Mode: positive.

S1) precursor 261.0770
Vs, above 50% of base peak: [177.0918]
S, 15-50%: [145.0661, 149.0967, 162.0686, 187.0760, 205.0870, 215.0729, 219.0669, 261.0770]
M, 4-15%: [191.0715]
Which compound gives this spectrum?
The ion is C14H13O5+. (p = 1.00). RT 4.0 min.
Fragment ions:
145.0661 C10H9O+ (C4H4O4 lost)
177.0918 C11H13O2+ (C3O3 lost)
187.0760 C12H11O2+ (C2H2O3 lost)
191.0715 C11H11O3+ (C3H2O2 lost)
205.0870 C12H13O3+ (C2O2 lost)
215.0729 C13H11O3+ (CH2O2 lost)
219.0669 C12H11O4+ (C2H2O lost)
261.0770 C14H13O5+ precursor

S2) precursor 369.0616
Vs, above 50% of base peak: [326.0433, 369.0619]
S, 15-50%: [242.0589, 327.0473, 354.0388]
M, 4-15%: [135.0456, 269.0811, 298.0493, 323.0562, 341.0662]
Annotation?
C19H13O8+; most likely C19H12O8 as [M+H]+. No structure assigned. (p = 0.91). RT 4.1 min.
Structure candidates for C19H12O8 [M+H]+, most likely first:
Norbikaverin, COc1cc(C)c2c(=O)c3c(O)c4c(c(O)c3oc2c1)C(=O)C(O)=CC4=O, p=43%
not listed, p=57%
Fragment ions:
135.0456 C8H7O2+
269.0811 C16H13O4+ (C3O4 lost)
323.0562 C18H11O6+ (CH2O2 lost)
341.0662 C18H13O7+ (CO lost)
369.0619 C19H13O8+ precursor

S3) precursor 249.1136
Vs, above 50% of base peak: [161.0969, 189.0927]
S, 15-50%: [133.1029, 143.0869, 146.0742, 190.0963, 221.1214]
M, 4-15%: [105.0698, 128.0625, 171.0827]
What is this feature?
The ion is C14H17O4+. (p = 0.99). RT 4.1 min.
Fragment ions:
105.0698 C8H9+ (C6H8O4 lost)
133.1029 C10H13+ (C4H4O4 lost)
143.0869 C11H11+ (C3H6O4 lost)
161.0969 C11H13O+ (C3H4O3 lost)
171.0827 C12H11O+ (C2H6O3 lost)
189.0927 C12H13O2+ (C2H4O2 lost)
221.1214 C13H17O3+ (CO lost)

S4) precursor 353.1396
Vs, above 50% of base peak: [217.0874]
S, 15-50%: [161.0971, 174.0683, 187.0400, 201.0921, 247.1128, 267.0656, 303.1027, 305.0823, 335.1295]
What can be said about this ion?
The ion is C21H21O5+. (p = 1.00). RT 4.1 min.
Fragment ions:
161.0971 C11H13O+ (C10H8O4 lost)
187.0400 C11H7O3+ (C10H14O2 lost)
201.0921 C13H13O2+ (C8H8O3 lost)
217.0874 C13H13O3+ (C8H8O2 lost)
247.1128 C18H15O+ (C3H6O4 lost)
267.0656 C16H11O4+ (C5H10O lost)
303.1027 C20H15O3+ (CH6O2 lost)
305.0823 C19H13O4+ (C2H8O lost)
335.1295 C21H19O4+ (H2O lost)

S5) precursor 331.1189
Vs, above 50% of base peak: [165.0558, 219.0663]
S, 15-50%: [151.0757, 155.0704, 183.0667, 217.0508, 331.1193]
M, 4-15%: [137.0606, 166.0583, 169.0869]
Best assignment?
C18H19O6+; most likely C18H18O6 as [M+H]+. No structure assigned. (p = 0.91). RT 4.1 min.
Structure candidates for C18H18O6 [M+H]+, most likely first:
Dihydrovermistatin, CCCc1cc(=O)c(C2OC(=O)c3cc(OC)cc(OC)c32)co1, p=35%
CCCc1cc(=O)c(C2OC(=O)c3c(OC)ccc(OC)c32)co1, p=5%
CC1(C)C(=O)C(=O)CC(=CC=C2CC(=O)C(=O)C(C)(C)C2=O)C1=O, p=4%
not listed, p=56%
Fragment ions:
137.0606 C8H9O2+ (C10H10O4 lost)
151.0757 C9H11O2+ (C9H8O4 lost)
155.0704 C8H11O3+ (C10H8O3 lost)
165.0558 C9H9O3+ (C9H10O3 lost)
169.0869 C9H13O3+ (C9H6O3 lost)
183.0667 C9H11O4+ (C9H8O2 lost)
217.0508 C12H9O4+ (C6H10O2 lost)
219.0663 C12H11O4+ (C6H8O2 lost)
331.1193 C18H19O6+ precursor

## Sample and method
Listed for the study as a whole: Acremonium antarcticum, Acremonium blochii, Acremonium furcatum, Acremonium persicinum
Mass spectrometer: impact HD
Study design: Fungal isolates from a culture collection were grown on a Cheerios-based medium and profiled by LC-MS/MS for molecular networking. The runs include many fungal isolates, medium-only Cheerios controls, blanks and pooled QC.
Preparation in this study: Fungi grown on Cheerios-based medium, extracted, analysed by LC-MS/MS on a Bruker impact HD QTOF.
Medium: Cheerios-based medium
Method: LC-MS/MS, Bruker impact HD
Data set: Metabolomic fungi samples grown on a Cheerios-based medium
